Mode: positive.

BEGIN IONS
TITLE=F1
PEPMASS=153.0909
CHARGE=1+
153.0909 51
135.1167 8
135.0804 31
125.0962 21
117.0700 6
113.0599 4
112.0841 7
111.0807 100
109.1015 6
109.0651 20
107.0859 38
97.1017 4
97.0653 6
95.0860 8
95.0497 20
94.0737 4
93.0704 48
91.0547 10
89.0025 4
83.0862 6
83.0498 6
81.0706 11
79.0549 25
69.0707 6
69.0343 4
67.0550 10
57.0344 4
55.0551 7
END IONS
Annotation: Ion formula C9H13O2+; adduct and structure open. Observed at 782 s.
Annotated peaks: m/z 153.0909 C9H13O2+ precursor; m/z 135.0804 C9H11O+ (loss of H2O); m/z 125.0962 C8H13O+ (loss of CO); m/z 117.0700 C9H9+ (loss of 2 H2O); m/z 113.0599 C6H9O2+ (loss of C3H4); m/z 111.0807 C7H11O+ (loss of C2H2O); m/z 109.1015 C8H13+ (loss of CO2); m/z 109.0651 C7H9O+ (loss of C2H4O); m/z 107.0859 C8H11+ (loss of CH2O2); m/z 97.0653 C6H9O+ (loss of C3H4O); m/z 95.0860 C7H11+ (loss of C2H2O2); m/z 95.0497 C6H7O+ (loss of C3H6O); m/z 93.0704 C7H9+ (loss of C2H4O2); m/z 91.0547 C7H7+ (loss of C2H6O2); m/z 83.0862 C6H11+ (loss of C3H2O2); m/z 83.0498 C5H7O+ (loss of C4H6O); m/z 81.0706 C6H9+ (loss of C3H4O2); m/z 79.0549 C6H7+ (loss of C3H6O2); m/z 69.0707 C5H9+ (loss of C4H4O2); m/z 69.0343 C4H5O+ (loss of C5H8O); m/z 67.0550 C5H7+ (loss of C4H6O2); m/z 57.0344 C3H5O+ (loss of C6H8O); m/z 55.0551 C4H7+ (loss of C5H6O2)

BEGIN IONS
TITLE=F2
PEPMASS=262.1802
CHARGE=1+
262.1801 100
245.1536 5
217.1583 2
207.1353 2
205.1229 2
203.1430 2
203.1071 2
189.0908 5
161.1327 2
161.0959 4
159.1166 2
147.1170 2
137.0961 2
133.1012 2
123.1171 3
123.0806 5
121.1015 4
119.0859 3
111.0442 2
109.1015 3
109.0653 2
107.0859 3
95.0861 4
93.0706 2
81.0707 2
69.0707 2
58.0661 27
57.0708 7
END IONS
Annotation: Ion formula C16H24NO2+; adduct and structure open. Observed at 773 s.
Annotated peaks: m/z 262.1801 C16H24NO2+ precursor; m/z 245.1536 C16H21O2+ (loss of NH3); m/z 205.1229 C13H17O2+ (loss of C3H7N); m/z 203.1430 C14H19O+ (loss of C2H5NO); m/z 203.1071 C13H15O2+ (loss of C3H9N); m/z 189.0908 C12H13O2+ (loss of C4H11N); m/z 161.1327 C12H17+ (loss of C4H7NO2); m/z 161.0959 C11H13O+ (loss of C5H11NO); m/z 159.1166 C12H15+ (loss of C4H9NO2); m/z 147.1170 C11H15+ (loss of C5H9NO2); m/z 137.0961 C9H13O+ (loss of C7H11NO); m/z 123.1171 C9H15+ (loss of C7H9NO2); m/z 119.0859 C9H11+ (loss of C7H13NO2); m/z 111.0442 C6H7O2+ (loss of C10H17N); m/z 109.1015 C8H13+ (loss of C8H11NO2); m/z 109.0653 C7H9O+ (loss of C9H15NO); m/z 107.0859 C8H11+ (loss of C8H13NO2); m/z 95.0861 C7H11+ (loss of C9H13NO2); m/z 93.0706 C7H9+ (loss of C9H15NO2); m/z 81.0707 C6H9+ (loss of C10H15NO2); m/z 69.0707 C5H9+ (loss of C11H15NO2); m/z 58.0661 C3H8N+; m/z 57.0708 C4H9+

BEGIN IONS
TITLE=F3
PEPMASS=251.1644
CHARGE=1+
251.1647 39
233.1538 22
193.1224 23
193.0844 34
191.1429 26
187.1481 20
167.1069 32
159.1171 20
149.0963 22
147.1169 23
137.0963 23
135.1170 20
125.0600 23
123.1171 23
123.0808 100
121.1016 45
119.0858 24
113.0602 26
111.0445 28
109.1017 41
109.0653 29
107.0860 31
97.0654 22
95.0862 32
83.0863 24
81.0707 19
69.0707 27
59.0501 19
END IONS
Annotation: Likely formula C15H22O3 ([M+H]+, ion C15H23O3+). Observed at 785 s.
Annotated peaks: m/z 251.1647 C15H23O3+ precursor; m/z 233.1538 C15H21O2+ (loss of H2O); m/z 193.1224 C12H17O2+ (loss of C3H6O); m/z 191.1429 C13H19O+ (loss of C2H4O2); m/z 187.1481 C14H19+ (loss of CH2O2 + H2O); m/z 167.1069 C10H15O2+ (loss of C5H8O); m/z 159.1171 C12H15+ (loss of C3H8O3); m/z 149.0963 C10H13O+ (loss of C5H10O2); m/z 147.1169 C11H15+ (loss of C4H8O3); m/z 137.0963 C9H13O+ (loss of C6H10O2); m/z 135.1170 C10H15+ (loss of C5H8O3); m/z 125.0600 C7H9O2+ (loss of C8H14O); m/z 123.1171 C9H15+ (loss of C6H8O3); m/z 119.0858 C9H11+ (loss of C6H12O3); m/z 113.0602 C6H9O2+ (loss of C9H14O); m/z 111.0445 C6H7O2+ (loss of C9H16O); m/z 109.1017 C8H13+ (loss of C7H10O3); m/z 109.0653 C7H9O+ (loss of C8H14O2); m/z 107.0860 C8H11+ (loss of C7H12O3); m/z 97.0654 C6H9O+ (loss of C9H14O2); m/z 95.0862 C7H11+ (loss of C8H12O3); m/z 83.0863 C6H11+ (loss of C9H12O3); m/z 81.0707 C6H9+ (loss of C9H14O3); m/z 69.0707 C5H9+ (loss of C10H14O3); m/z 59.0501 C3H7O+ (loss of C12H16O2)

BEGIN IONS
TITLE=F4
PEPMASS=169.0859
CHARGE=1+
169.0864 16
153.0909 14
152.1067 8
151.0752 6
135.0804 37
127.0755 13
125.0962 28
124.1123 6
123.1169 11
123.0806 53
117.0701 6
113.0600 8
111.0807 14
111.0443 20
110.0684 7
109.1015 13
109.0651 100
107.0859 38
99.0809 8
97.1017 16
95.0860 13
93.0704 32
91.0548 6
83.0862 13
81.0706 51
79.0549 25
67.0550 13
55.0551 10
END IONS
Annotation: Ion formula C9H13O3+; adduct and structure open. Observed at 781 s.
Annotated peaks: m/z 169.0864 C9H13O3+ precursor; m/z 151.0752 C9H11O2+ (loss of H2O); m/z 127.0755 C7H11O2+ (loss of C2H2O); m/z 125.0962 C8H13O+ (loss of CO2); m/z 113.0600 C6H9O2+ (loss of C3H4O); m/z 111.0807 C7H11O+ (loss of C2H2O2); m/z 111.0443 C6H7O2+ (loss of C3H6O); m/z 109.0651 C7H9O+ (loss of C2H4O2); m/z 107.0859 C8H11+ (loss of CH2O3); m/z 99.0809 C6H11O+ (loss of C3H2O2); m/z 97.1017 C7H13+ (loss of C2O3); m/z 95.0860 C7H11+ (loss of C2H2O3); m/z 93.0704 C7H9+ (loss of C2H4O3); m/z 91.0548 C7H7+ (loss of C2H6O3); m/z 83.0862 C6H11+ (loss of C3H2O3); m/z 81.0706 C6H9+ (loss of C3H4O3); m/z 79.0549 C6H7+ (loss of C3H6O3); m/z 67.0550 C5H7+ (loss of C4H6O3); m/z 55.0551 C4H7+ (loss of C5H6O3)

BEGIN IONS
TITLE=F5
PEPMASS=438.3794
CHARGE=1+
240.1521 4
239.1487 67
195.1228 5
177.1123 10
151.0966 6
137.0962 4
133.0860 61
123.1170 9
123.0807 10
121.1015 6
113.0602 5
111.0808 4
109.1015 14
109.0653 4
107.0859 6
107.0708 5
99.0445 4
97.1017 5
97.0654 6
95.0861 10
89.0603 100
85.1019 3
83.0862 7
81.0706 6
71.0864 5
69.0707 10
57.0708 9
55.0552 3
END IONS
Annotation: Likely formula C23H48O6 ([M+NH4]+, ion C23H52NO6+). Class: Organooxygen compounds. Observed at 772 s.
Candidates for C23H48O6 [M+NH4]+, with the chance of each: 2-[2-[2-[2-(2-tridecoxyethoxy)ethoxy]ethoxy]ethoxy]ethanol, CCCCCCCCCCCCCOCCOCCOCCOCCOCCO, p=0.30; not listed, p=0.70
Annotated peaks: m/z 239.1487 C10H23O6+ (loss of C13H29N); m/z 195.1228 C8H19O5+; m/z 151.0966 C6H15O4+; m/z 123.1170 C9H15+; m/z 113.0602 C6H9O2+; m/z 109.1015 C8H13+; m/z 107.0859 C8H11+; m/z 107.0708 C4H11O3+; m/z 99.0445 C5H7O2+; m/z 97.1017 C7H13+; m/z 97.0654 C6H9O+; m/z 95.0861 C7H11+; m/z 83.0862 C6H11+; m/z 81.0706 C6H9+; m/z 71.0864 C5H11+; m/z 69.0707 C5H9+; m/z 57.0708 C4H9+

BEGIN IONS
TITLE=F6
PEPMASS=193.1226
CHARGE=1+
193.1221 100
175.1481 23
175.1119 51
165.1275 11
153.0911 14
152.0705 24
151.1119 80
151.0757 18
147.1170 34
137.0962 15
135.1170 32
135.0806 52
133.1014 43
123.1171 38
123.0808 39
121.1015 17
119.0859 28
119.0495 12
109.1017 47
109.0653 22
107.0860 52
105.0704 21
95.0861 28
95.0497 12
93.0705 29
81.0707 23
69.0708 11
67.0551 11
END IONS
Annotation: Ion formula C12H17O2+; adduct and structure open. Observed at 774 s.
Annotated peaks: m/z 193.1221 C12H17O2+ precursor; m/z 175.1119 C12H15O+ (loss of H2O); m/z 165.1275 C11H17O+ (loss of CO); m/z 153.0911 C9H13O2+ (loss of C3H4); m/z 151.1119 C10H15O+ (loss of C2H2O); m/z 151.0757 C9H11O2+ (loss of C3H6); m/z 147.1170 C11H15+ (loss of CH2O2); m/z 137.0962 C9H13O+ (loss of C3H4O); m/z 135.1170 C10H15+ (loss of C2H2O2); m/z 135.0806 C9H11O+ (loss of C3H6O); m/z 123.1171 C9H15+ (loss of C3H2O2); m/z 119.0859 C9H11+ (loss of C3H6O2); m/z 119.0495 C8H7O+ (loss of C4H10O); m/z 109.1017 C8H13+ (loss of C4H4O2); m/z 109.0653 C7H9O+ (loss of C5H8O); m/z 107.0860 C8H11+ (loss of C4H6O2); m/z 105.0704 C8H9+ (loss of C4H8O2); m/z 95.0861 C7H11+ (loss of C5H6O2); m/z 95.0497 C6H7O+ (loss of C6H10O); m/z 93.0705 C7H9+ (loss of C5H8O2); m/z 81.0707 C6H9+ (loss of C6H8O2); m/z 69.0708 C5H9+ (loss of C7H8O2); m/z 67.0551 C5H7+ (loss of C7H10O2)

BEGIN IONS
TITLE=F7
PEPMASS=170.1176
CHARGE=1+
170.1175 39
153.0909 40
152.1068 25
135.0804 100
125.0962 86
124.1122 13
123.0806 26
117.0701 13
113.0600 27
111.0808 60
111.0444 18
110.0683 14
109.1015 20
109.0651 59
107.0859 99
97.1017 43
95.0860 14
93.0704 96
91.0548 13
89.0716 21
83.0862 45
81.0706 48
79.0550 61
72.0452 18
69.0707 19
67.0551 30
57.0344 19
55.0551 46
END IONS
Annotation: Ion formula C9H16NO2+; adduct and structure open. Observed at 773 s.
Annotated peaks: m/z 170.1175 C9H16NO2+ precursor; m/z 153.0909 C9H13O2+ (loss of NH3); m/z 152.1068 C9H14NO+ (loss of H2O); m/z 135.0804 C9H11O+ (loss of H2O + NH3); m/z 125.0962 C8H13O+ (loss of CH3NO); m/z 124.1122 C8H14N+ (loss of CH2O2); m/z 117.0701 C9H9+ (loss of 2 H2O + NH3); m/z 113.0600 C6H9O2+ (loss of C3H7N); m/z 111.0808 C7H11O+ (loss of C2H5NO); m/z 111.0444 C6H7O2+ (loss of C3H9N); m/z 109.1015 C8H13+ (loss of CH3NO2); m/z 109.0651 C7H9O+ (loss of C2H7NO); m/z 107.0859 C8H11+ (loss of CH5NO2); m/z 97.1017 C7H13+ (loss of C2H3NO2); m/z 95.0860 C7H11+ (loss of C2H5NO2); m/z 93.0704 C7H9+ (loss of C2H7NO2); m/z 91.0548 C7H7+ (loss of C2H9NO2); m/z 83.0862 C6H11+ (loss of C3H5NO2); m/z 81.0706 C6H9+ (loss of C3H7NO2); m/z 79.0550 C6H7+ (loss of C3H9NO2); m/z 72.0452 C3H6NO+ (loss of C6H10O); m/z 69.0707 C5H9+ (loss of C4H7NO2); m/z 67.0551 C5H7+ (loss of C4H9NO2); m/z 57.0344 C3H5O+ (loss of C6H11NO); m/z 55.0551 C4H7+ (loss of C5H9NO2)

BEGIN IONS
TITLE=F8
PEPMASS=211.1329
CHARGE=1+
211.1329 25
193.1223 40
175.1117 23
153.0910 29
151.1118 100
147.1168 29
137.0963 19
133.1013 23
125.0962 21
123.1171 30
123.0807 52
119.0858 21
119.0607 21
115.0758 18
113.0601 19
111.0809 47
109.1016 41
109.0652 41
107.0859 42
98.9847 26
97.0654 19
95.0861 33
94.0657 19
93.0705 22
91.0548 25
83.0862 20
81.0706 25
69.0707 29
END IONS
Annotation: Likely formula C12H18O3 ([M+H]+, ion C12H19O3+). Observed at 776 s.
Annotated peaks: m/z 211.1329 C12H19O3+ precursor; m/z 193.1223 C12H17O2+ (loss of H2O); m/z 175.1117 C12H15O+ (loss of 2 H2O); m/z 153.0910 C9H13O2+ (loss of C3H6O); m/z 151.1118 C10H15O+ (loss of C2H4O2); m/z 147.1168 C11H15+ (loss of CH2O2 + H2O); m/z 137.0963 C9H13O+ (loss of C3H6O2); m/z 125.0962 C8H13O+ (loss of C4H6O2); m/z 123.1171 C9H15+ (loss of C3H4O3); m/z 119.0858 C9H11+ (loss of C3H8O3); m/z 115.0758 C6H11O2+ (loss of C6H8O); m/z 113.0601 C6H9O2+ (loss of C6H10O); m/z 111.0809 C7H11O+ (loss of C5H8O2); m/z 109.1016 C8H13+ (loss of C4H6O3); m/z 109.0652 C7H9O+ (loss of C5H10O2); m/z 107.0859 C8H11+ (loss of C4H8O3); m/z 97.0654 C6H9O+ (loss of C6H10O2); m/z 95.0861 C7H11+ (loss of C5H8O3); m/z 93.0705 C7H9+ (loss of C5H10O3); m/z 91.0548 C7H7+ (loss of C5H12O3); m/z 83.0862 C6H11+ (loss of C6H8O3); m/z 81.0706 C6H9+ (loss of C6H10O3); m/z 69.0707 C5H9+ (loss of C7H10O3)

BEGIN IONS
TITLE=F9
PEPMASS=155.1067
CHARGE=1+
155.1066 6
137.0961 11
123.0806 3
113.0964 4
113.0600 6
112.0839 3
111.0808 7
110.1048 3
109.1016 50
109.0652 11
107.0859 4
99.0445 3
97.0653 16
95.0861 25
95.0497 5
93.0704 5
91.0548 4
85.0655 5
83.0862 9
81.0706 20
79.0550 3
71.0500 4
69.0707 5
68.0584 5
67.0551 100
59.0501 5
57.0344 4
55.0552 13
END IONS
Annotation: Likely formula C9H14O2 ([M+H]+, ion C9H15O2+). Observed at 772 s.
Annotated peaks: m/z 155.1066 C9H15O2+ precursor; m/z 137.0961 C9H13O+ (loss of H2O); m/z 113.0964 C7H13O+ (loss of C2H2O); m/z 113.0600 C6H9O2+ (loss of C3H6); m/z 111.0808 C7H11O+ (loss of C2H4O); m/z 109.1016 C8H13+ (loss of CH2O2); m/z 109.0652 C7H9O+ (loss of C2H6O); m/z 97.0653 C6H9O+ (loss of C3H6O); m/z 95.0861 C7H11+ (loss of C2H4O2); m/z 95.0497 C6H7O+ (loss of C3H8O); m/z 93.0704 C7H9+ (loss of C2H6O2); m/z 91.0548 C7H7+ (loss of C2H8O2); m/z 85.0655 C5H9O+ (loss of C4H6O); m/z 83.0862 C6H11+ (loss of C3H4O2); m/z 81.0706 C6H9+ (loss of C3H6O2); m/z 69.0707 C5H9+ (loss of C4H6O2); m/z 67.0551 C5H7+ (loss of C4H8O2); m/z 59.0501 C3H7O+ (loss of C6H8O); m/z 55.0552 C4H7+ (loss of C5H8O2)

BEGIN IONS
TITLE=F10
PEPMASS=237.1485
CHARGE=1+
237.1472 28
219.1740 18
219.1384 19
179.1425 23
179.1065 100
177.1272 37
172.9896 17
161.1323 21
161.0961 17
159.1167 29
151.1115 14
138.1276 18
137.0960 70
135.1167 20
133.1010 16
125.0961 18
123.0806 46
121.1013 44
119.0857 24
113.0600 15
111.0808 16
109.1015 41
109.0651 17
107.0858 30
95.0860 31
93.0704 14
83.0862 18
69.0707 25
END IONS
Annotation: Ion formula C14H21O3+; adduct and structure open. Observed at 782 s.
Candidates for C14H20O3 [M+H]+, with the chance of each: CC(=O)C=C(C)C12OOC(C=C1C)CC2(C)C, p=0.19; CC(=O)C=C(C)C12OC1(C)C1OC1CC2(C)C, p=0.05; not listed, p=0.76
Annotated peaks: m/z 237.1472 C14H21O3+ precursor; m/z 219.1384 C14H19O2+ (loss of H2O); m/z 179.1065 C11H15O2+ (loss of C3H6O); m/z 177.1272 C12H17O+ (loss of C2H4O2); m/z 161.1323 C12H17+ (loss of C2H4O3); m/z 161.0961 C11H13O+ (loss of C3H8O2); m/z 159.1167 C12H15+ (loss of C2H6O3); m/z 151.1115 C10H15O+ (loss of C4H6O2); m/z 137.0960 C9H13O+ (loss of C5H8O2); m/z 135.1167 C10H15+ (loss of C4H6O3); m/z 125.0961 C8H13O+ (loss of C6H8O2); m/z 119.0857 C9H11+ (loss of C5H10O3); m/z 113.0600 C6H9O2+ (loss of C8H12O); m/z 111.0808 C7H11O+ (loss of C7H10O2); m/z 109.1015 C8H13+ (loss of C6H8O3); m/z 109.0651 C7H9O+ (loss of C7H12O2); m/z 107.0858 C8H11+ (loss of C6H10O3); m/z 95.0860 C7H11+ (loss of C7H10O3); m/z 93.0704 C7H9+ (loss of C7H12O3); m/z 83.0862 C6H11+ (loss of C8H10O3); m/z 69.0707 C5H9+ (loss of C9H12O3)

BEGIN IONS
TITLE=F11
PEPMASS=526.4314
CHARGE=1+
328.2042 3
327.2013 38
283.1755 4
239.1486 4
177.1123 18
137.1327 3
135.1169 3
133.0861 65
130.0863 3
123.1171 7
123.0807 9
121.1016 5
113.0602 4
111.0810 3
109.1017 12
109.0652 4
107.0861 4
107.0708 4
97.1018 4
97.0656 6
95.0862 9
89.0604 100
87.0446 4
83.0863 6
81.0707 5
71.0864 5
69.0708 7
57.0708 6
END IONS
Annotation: Likely formula C27H56O8 ([M+NH4]+, ion C27H60NO8+). Class: Organooxygen compounds. Observed at 774 s.
Candidates for C27H56O8 [M+NH4]+, with the chance of each: CCCCCCCCCCCCCOCCOCCOCCOCCOCCOCCOCCO, p=0.19; CCCCCCCCCCCC(C)OCCOCCOCCOCCOCCOCCOCCO (in silico), p=0.10; not listed, p=0.71
Annotated peaks: m/z 327.2013 C14H31O8+ (loss of C13H29N); m/z 283.1755 C12H27O7+; m/z 123.1171 C9H15+; m/z 113.0602 C6H9O2+; m/z 109.1017 C8H13+; m/z 109.0652 C7H9O+; m/z 107.0861 C8H11+; m/z 97.1018 C7H13+; m/z 97.0656 C6H9O+; m/z 95.0862 C7H11+; m/z 87.0446 C4H7O2+; m/z 83.0863 C6H11+; m/z 81.0707 C6H9+; m/z 71.0864 C5H11+; m/z 69.0708 C5H9+; m/z 57.0708 C4H9+

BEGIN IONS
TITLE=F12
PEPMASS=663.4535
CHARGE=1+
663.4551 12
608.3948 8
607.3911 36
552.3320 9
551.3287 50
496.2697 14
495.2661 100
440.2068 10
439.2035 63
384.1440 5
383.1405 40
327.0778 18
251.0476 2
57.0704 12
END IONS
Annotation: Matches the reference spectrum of Tris(2,4-di-tert-butylphenyl)phosphate. Formula C42H63O4P, ion [M+H]+, structure CC(C)(C)c1cc(C(C)(C)C)ccc1OP(=O)(Oc1ccc(C(C)(C)C)cc1C(C)(C)C)Oc1ccc(C(C)(C)C)cc1C(C)(C)C. Compound class: Organic phosphoric acids and derivatives. Observed at 777 s.
Annotated peaks: m/z 663.4551 C42H64O4P+ precursor; m/z 607.3911 C38H56O4P+ (loss of C4H8); m/z 551.3287 C34H48O4P+ (loss of C8H16); m/z 495.2661 C30H40O4P+ (loss of C12H24); m/z 439.2035 C26H32O4P+; m/z 383.1405 C22H24O4P+; m/z 327.0778 C18H16O4P+

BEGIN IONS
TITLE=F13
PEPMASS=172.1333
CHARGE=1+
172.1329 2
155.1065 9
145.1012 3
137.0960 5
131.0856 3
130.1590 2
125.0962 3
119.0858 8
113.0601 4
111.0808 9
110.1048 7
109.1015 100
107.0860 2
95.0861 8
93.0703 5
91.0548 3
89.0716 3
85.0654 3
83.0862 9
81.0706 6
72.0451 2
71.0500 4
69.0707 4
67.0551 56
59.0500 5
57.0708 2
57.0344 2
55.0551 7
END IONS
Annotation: Ion formula C9H18NO2+; adduct and structure open. Observed at 772 s.
Annotated peaks: m/z 172.1329 C9H18NO2+ precursor; m/z 155.1065 C9H15O2+ (loss of NH3); m/z 137.0960 C9H13O+ (loss of H2O + NH3); m/z 119.0858 C9H11+ (loss of 2 H2O + NH3); m/z 113.0601 C6H9O2+ (loss of C3H9N); m/z 111.0808 C7H11O+ (loss of C2H7NO); m/z 109.1015 C8H13+ (loss of CH5NO2); m/z 95.0861 C7H11+ (loss of C2H7NO2); m/z 93.0703 C7H9+ (loss of C2H9NO2); m/z 83.0862 C6H11+ (loss of C3H7NO2); m/z 81.0706 C6H9+ (loss of C3H9NO2); m/z 67.0551 C5H7+ (loss of C4H11NO2); m/z 59.0500 C3H7O+ (loss of C6H11NO); m/z 55.0551 C4H7+ (loss of C5H11NO2)

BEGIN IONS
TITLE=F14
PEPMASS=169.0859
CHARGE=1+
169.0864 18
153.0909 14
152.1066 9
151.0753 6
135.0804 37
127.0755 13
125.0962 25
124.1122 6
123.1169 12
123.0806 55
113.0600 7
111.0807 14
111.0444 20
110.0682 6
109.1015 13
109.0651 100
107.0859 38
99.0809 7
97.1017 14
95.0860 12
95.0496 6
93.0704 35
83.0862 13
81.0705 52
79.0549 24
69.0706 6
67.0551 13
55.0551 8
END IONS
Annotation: Ion formula C9H13O3+; adduct and structure open. Observed at 770 s.
Annotated peaks: m/z 169.0864 C9H13O3+ precursor; m/z 151.0753 C9H11O2+ (loss of H2O); m/z 127.0755 C7H11O2+ (loss of C2H2O); m/z 125.0962 C8H13O+ (loss of CO2); m/z 113.0600 C6H9O2+ (loss of C3H4O); m/z 111.0807 C7H11O+ (loss of C2H2O2); m/z 111.0444 C6H7O2+ (loss of C3H6O); m/z 109.0651 C7H9O+ (loss of C2H4O2); m/z 107.0859 C8H11+ (loss of CH2O3); m/z 99.0809 C6H11O+ (loss of C3H2O2); m/z 97.1017 C7H13+ (loss of C2O3); m/z 95.0860 C7H11+ (loss of C2H2O3); m/z 95.0496 C6H7O+ (loss of C3H6O2); m/z 93.0704 C7H9+ (loss of C2H4O3); m/z 83.0862 C6H11+ (loss of C3H2O3); m/z 81.0705 C6H9+ (loss of C3H4O3); m/z 79.0549 C6H7+ (loss of C3H6O3); m/z 69.0706 C5H9+ (loss of C4H4O3); m/z 67.0551 C5H7+ (loss of C4H6O3); m/z 55.0551 C4H7+ (loss of C5H6O3)

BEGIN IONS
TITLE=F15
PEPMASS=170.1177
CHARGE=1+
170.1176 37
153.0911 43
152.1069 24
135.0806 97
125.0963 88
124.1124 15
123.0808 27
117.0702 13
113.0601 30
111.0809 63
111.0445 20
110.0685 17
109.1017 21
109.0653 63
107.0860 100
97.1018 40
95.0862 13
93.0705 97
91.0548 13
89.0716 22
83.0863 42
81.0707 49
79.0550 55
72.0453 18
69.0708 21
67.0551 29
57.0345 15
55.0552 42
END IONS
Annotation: Ion formula C9H16NO2+; adduct and structure open. Observed at 784 s.
Annotated peaks: m/z 170.1176 C9H16NO2+ precursor; m/z 153.0911 C9H13O2+ (loss of NH3); m/z 152.1069 C9H14NO+ (loss of H2O); m/z 135.0806 C9H11O+ (loss of H2O + NH3); m/z 125.0963 C8H13O+ (loss of CH3NO); m/z 124.1124 C8H14N+ (loss of CH2O2); m/z 117.0702 C9H9+ (loss of 2 H2O + NH3); m/z 113.0601 C6H9O2+ (loss of C3H7N); m/z 111.0809 C7H11O+ (loss of C2H5NO); m/z 111.0445 C6H7O2+ (loss of C3H9N); m/z 109.1017 C8H13+ (loss of CH3NO2); m/z 109.0653 C7H9O+ (loss of C2H7NO); m/z 107.0860 C8H11+ (loss of CH5NO2); m/z 97.1018 C7H13+ (loss of C2H3NO2); m/z 95.0862 C7H11+ (loss of C2H5NO2); m/z 93.0705 C7H9+ (loss of C2H7NO2); m/z 91.0548 C7H7+ (loss of C2H9NO2); m/z 83.0863 C6H11+ (loss of C3H5NO2); m/z 81.0707 C6H9+ (loss of C3H7NO2); m/z 79.0550 C6H7+ (loss of C3H9NO2); m/z 72.0453 C3H6NO+ (loss of C6H10O); m/z 69.0708 C5H9+ (loss of C4H7NO2); m/z 67.0551 C5H7+ (loss of C4H9NO2); m/z 57.0345 C3H5O+ (loss of C6H11NO); m/z 55.0552 C4H7+ (loss of C5H9NO2)

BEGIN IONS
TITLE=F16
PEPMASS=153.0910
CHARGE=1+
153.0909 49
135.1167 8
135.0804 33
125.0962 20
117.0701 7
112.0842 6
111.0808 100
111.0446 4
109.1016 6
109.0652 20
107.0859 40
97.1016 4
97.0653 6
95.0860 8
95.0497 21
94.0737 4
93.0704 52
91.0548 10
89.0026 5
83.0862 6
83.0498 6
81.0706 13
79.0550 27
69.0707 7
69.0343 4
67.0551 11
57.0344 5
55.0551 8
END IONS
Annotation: Ion formula C9H13O2+; adduct and structure open. Observed at 767 s.
Annotated peaks: m/z 153.0909 C9H13O2+ precursor; m/z 135.0804 C9H11O+ (loss of H2O); m/z 125.0962 C8H13O+ (loss of CO); m/z 117.0701 C9H9+ (loss of 2 H2O); m/z 111.0808 C7H11O+ (loss of C2H2O); m/z 109.1016 C8H13+ (loss of CO2); m/z 109.0652 C7H9O+ (loss of C2H4O); m/z 107.0859 C8H11+ (loss of CH2O2); m/z 97.1016 C7H13+ (loss of C2O2); m/z 97.0653 C6H9O+ (loss of C3H4O); m/z 95.0860 C7H11+ (loss of C2H2O2); m/z 95.0497 C6H7O+ (loss of C3H6O); m/z 93.0704 C7H9+ (loss of C2H4O2); m/z 91.0548 C7H7+ (loss of C2H6O2); m/z 83.0862 C6H11+ (loss of C3H2O2); m/z 83.0498 C5H7O+ (loss of C4H6O); m/z 81.0706 C6H9+ (loss of C3H4O2); m/z 79.0550 C6H7+ (loss of C3H6O2); m/z 69.0707 C5H9+ (loss of C4H4O2); m/z 69.0343 C4H5O+ (loss of C5H8O); m/z 67.0551 C5H7+ (loss of C4H6O2); m/z 57.0344 C3H5O+ (loss of C6H8O); m/z 55.0551 C4H7+ (loss of C5H6O2)

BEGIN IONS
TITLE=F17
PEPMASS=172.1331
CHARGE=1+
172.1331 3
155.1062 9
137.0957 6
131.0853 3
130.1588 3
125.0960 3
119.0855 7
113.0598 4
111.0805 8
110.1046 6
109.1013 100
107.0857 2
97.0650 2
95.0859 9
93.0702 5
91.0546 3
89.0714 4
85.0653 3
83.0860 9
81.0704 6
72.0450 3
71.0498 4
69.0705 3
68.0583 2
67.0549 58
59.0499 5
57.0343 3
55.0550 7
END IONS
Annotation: Ion formula C9H18NO2+; adduct and structure open. Observed at 783 s.
Annotated peaks: m/z 172.1331 C9H18NO2+ precursor; m/z 155.1062 C9H15O2+ (loss of NH3); m/z 137.0957 C9H13O+ (loss of H2O + NH3); m/z 119.0855 C9H11+ (loss of 2 H2O + NH3); m/z 113.0598 C6H9O2+ (loss of C3H9N); m/z 111.0805 C7H11O+ (loss of C2H7NO); m/z 109.1013 C8H13+ (loss of CH5NO2); m/z 95.0859 C7H11+ (loss of C2H7NO2); m/z 93.0702 C7H9+ (loss of C2H9NO2); m/z 83.0860 C6H11+ (loss of C3H7NO2); m/z 81.0704 C6H9+ (loss of C3H9NO2); m/z 67.0549 C5H7+ (loss of C4H11NO2); m/z 59.0499 C3H7O+ (loss of C6H11NO); m/z 55.0550 C4H7+ (loss of C5H11NO2)

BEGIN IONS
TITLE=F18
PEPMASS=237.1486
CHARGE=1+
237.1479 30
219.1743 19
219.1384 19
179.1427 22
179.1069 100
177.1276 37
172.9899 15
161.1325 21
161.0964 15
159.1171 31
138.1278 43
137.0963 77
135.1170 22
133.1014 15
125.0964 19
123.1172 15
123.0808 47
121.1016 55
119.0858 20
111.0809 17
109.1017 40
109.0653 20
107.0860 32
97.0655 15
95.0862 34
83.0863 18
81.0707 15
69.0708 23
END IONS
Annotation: Ion formula C14H21O3+; adduct and structure open. Observed at 771 s.
Candidates for C14H20O3 [M+H]+, with the chance of each: CC(=O)C=C(C)C12OOC(C=C1C)CC2(C)C, p=0.19; CC(=O)C=C(C)C12OC1(C)C1OC1CC2(C)C, p=0.05; not listed, p=0.76
Annotated peaks: m/z 237.1479 C14H21O3+ precursor; m/z 219.1384 C14H19O2+ (loss of H2O); m/z 179.1427 C12H19O+ (loss of C2H2O2); m/z 179.1069 C11H15O2+ (loss of C3H6O); m/z 177.1276 C12H17O+ (loss of C2H4O2); m/z 161.1325 C12H17+ (loss of C2H4O3); m/z 161.0964 C11H13O+ (loss of C3H8O2); m/z 159.1171 C12H15+ (loss of C2H6O3); m/z 137.0963 C9H13O+ (loss of C5H8O2); m/z 135.1170 C10H15+ (loss of C4H6O3); m/z 125.0964 C8H13O+ (loss of C6H8O2); m/z 123.1172 C9H15+ (loss of C5H6O3); m/z 119.0858 C9H11+ (loss of C5H10O3); m/z 111.0809 C7H11O+ (loss of C7H10O2); m/z 109.1017 C8H13+ (loss of C6H8O3); m/z 109.0653 C7H9O+ (loss of C7H12O2); m/z 107.0860 C8H11+ (loss of C6H10O3); m/z 97.0655 C6H9O+ (loss of C8H12O2); m/z 95.0862 C7H11+ (loss of C7H10O3); m/z 83.0863 C6H11+ (loss of C8H10O3); m/z 81.0707 C6H9+ (loss of C8H12O3); m/z 69.0708 C5H9+ (loss of C9H12O3)

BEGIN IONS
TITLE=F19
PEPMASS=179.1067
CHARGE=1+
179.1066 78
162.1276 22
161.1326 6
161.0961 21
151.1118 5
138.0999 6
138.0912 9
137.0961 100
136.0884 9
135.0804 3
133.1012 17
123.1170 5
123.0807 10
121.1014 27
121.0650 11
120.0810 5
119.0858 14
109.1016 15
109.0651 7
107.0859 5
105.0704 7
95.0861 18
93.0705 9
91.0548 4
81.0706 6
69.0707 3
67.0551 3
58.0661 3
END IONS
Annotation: Ion formula C11H15O2+; adduct and structure open. Class: Organooxygen compounds. Observed at 777 s.
Annotated peaks: m/z 179.1066 C11H15O2+ precursor; m/z 161.0961 C11H13O+ (loss of H2O); m/z 151.1118 C10H15O+ (loss of CO); m/z 137.0961 C9H13O+ (loss of C2H2O); m/z 123.1170 C9H15+ (loss of C2O2); m/z 121.0650 C8H9O+ (loss of C3H6O); m/z 119.0858 C9H11+ (loss of C2H4O2); m/z 109.1016 C8H13+ (loss of C3H2O2); m/z 109.0651 C7H9O+ (loss of C4H6O); m/z 107.0859 C8H11+ (loss of C3H4O2); m/z 105.0704 C8H9+ (loss of C3H6O2); m/z 95.0861 C7H11+ (loss of C4H4O2); m/z 93.0705 C7H9+ (loss of C4H6O2); m/z 81.0706 C6H9+ (loss of C5H6O2)

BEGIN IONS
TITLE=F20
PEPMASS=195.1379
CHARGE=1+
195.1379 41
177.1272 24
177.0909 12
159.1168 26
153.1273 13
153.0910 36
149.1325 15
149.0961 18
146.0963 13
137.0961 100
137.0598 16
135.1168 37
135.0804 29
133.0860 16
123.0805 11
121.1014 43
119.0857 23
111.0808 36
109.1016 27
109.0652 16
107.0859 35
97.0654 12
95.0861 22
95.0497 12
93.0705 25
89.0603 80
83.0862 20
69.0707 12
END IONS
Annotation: Ion formula C12H19O2+; adduct and structure open. Observed at 782 s.
Annotated peaks: m/z 195.1379 C12H19O2+ precursor; m/z 177.1272 C12H17O+ (loss of H2O); m/z 159.1168 C12H15+ (loss of 2 H2O); m/z 153.1273 C10H17O+ (loss of C2H2O); m/z 153.0910 C9H13O2+ (loss of C3H6); m/z 149.1325 C11H17+ (loss of CH2O2); m/z 149.0961 C10H13O+ (loss of C2H6O); m/z 137.0961 C9H13O+ (loss of C3H6O); m/z 137.0598 C8H9O2+ (loss of C4H10); m/z 135.1168 C10H15+ (loss of C2H4O2); m/z 135.0804 C9H11O+ (loss of C3H8O); m/z 119.0857 C9H11+ (loss of C3H8O2); m/z 111.0808 C7H11O+ (loss of C5H8O); m/z 109.1016 C8H13+ (loss of C4H6O2); m/z 109.0652 C7H9O+ (loss of C5H10O); m/z 107.0859 C8H11+ (loss of C4H8O2); m/z 97.0654 C6H9O+ (loss of C6H10O); m/z 95.0861 C7H11+ (loss of C5H8O2); m/z 95.0497 C6H7O+ (loss of C6H12O); m/z 93.0705 C7H9+ (loss of C5H10O2); m/z 83.0862 C6H11+ (loss of C6H8O2); m/z 69.0707 C5H9+ (loss of C7H10O2)

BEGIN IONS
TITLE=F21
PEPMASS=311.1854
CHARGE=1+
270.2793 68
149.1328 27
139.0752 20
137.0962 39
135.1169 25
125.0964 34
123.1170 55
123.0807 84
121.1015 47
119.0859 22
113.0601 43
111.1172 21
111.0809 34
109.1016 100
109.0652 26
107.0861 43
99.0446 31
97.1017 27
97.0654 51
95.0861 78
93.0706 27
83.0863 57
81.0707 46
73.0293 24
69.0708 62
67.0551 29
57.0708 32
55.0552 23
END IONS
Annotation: Ion formula C17H27O5+; adduct and structure open. This ion alone may not settle the call. Observed at 771 s.
Annotated peaks: m/z 149.1328 C11H17+ (loss of C6H10O5); m/z 139.0752 C8H11O2+ (loss of C9H16O3); m/z 137.0962 C9H13O+ (loss of C8H14O4); m/z 135.1169 C10H15+ (loss of C7H12O5); m/z 125.0964 C8H13O+ (loss of C9H14O4); m/z 123.1170 C9H15+ (loss of C8H12O5); m/z 119.0859 C9H11+ (loss of C8H16O5); m/z 113.0601 C6H9O2+ (loss of C11H18O3); m/z 111.1172 C8H15+; m/z 111.0809 C7H11O+; m/z 109.1016 C8H13+; m/z 109.0652 C7H9O+; m/z 107.0861 C8H11+; m/z 99.0446 C5H7O2+; m/z 97.1017 C7H13+; m/z 97.0654 C6H9O+; m/z 95.0861 C7H11+; m/z 93.0706 C7H9+; m/z 83.0863 C6H11+; m/z 81.0707 C6H9+; m/z 73.0293 C3H5O2+; m/z 69.0708 C5H9+; m/z 67.0551 C5H7+; m/z 57.0708 C4H9+; m/z 55.0552 C4H7+

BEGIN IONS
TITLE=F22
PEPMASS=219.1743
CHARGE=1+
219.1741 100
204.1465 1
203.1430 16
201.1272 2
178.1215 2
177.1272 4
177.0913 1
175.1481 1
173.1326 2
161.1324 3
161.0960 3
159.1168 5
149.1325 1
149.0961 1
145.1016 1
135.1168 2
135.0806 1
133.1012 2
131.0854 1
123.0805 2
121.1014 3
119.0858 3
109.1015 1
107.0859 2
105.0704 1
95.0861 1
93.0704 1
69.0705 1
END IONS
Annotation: Ion formula C15H23O+; adduct and structure open. Observed at 769 s.
Annotated peaks: m/z 219.1741 C15H23O+ precursor; m/z 203.1430 C14H19O+ (loss of CH4); m/z 177.1272 C12H17O+ (loss of C3H6); m/z 175.1481 C13H19+ (loss of C2H4O); m/z 173.1326 C13H17+ (loss of C2H6O); m/z 161.1324 C12H17+ (loss of C3H6O); m/z 161.0960 C11H13O+ (loss of C4H10); m/z 159.1168 C12H15+ (loss of C3H8O); m/z 149.1325 C11H17+ (loss of C4H6O); m/z 149.0961 C10H13O+ (loss of C5H10); m/z 145.1016 C11H13+ (loss of C4H10O); m/z 135.1168 C10H15+ (loss of C5H8O); m/z 135.0806 C9H11O+ (loss of C6H12); m/z 131.0854 C10H11+ (loss of C5H12O); m/z 119.0858 C9H11+ (loss of C6H12O); m/z 109.1015 C8H13+ (loss of C7H10O); m/z 107.0859 C8H11+ (loss of C7H12O); m/z 105.0704 C8H9+ (loss of C7H14O); m/z 95.0861 C7H11+ (loss of C8H12O); m/z 93.0704 C7H9+ (loss of C8H14O); m/z 69.0705 C5H9+ (loss of C10H14O)

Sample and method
Source given for the study: environmental samples
Sample: material: algae extract 15% in marine DOM; extract: PPL solid-phase extraction; method: laboratory 12
Study: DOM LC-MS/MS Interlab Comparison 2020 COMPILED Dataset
